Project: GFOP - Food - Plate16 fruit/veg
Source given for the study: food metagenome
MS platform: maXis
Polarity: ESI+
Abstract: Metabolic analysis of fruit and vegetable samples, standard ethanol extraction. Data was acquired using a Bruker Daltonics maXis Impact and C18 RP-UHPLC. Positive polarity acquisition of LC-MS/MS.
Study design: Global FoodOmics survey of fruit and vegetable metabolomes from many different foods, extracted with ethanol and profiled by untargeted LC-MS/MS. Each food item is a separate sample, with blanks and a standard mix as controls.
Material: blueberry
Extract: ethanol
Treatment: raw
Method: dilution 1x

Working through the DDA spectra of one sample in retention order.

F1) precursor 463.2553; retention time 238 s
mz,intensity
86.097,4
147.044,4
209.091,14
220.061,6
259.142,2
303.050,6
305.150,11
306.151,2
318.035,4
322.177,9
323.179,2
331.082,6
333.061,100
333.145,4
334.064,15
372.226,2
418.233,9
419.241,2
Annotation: Not annotated.

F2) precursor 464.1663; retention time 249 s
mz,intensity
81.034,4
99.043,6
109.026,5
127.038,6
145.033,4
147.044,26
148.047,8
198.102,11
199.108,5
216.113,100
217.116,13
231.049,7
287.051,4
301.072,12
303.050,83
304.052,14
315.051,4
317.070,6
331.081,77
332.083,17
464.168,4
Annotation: Unknown.

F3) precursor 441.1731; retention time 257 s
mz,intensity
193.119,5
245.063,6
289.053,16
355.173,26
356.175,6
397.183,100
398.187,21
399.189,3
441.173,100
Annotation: Ion C19H30NaO10+, likely [M+Na]+ of C19H30O10; structure open.
Annotated peaks: 441.173 = C19H30NaO10+ precursor; 397.183 = C18H30NaO8+ (loss of CO2); 289.053 = C9H14NaO9+; 245.063 = C8H14NaO7+; 193.119 = C10H18NaO2+
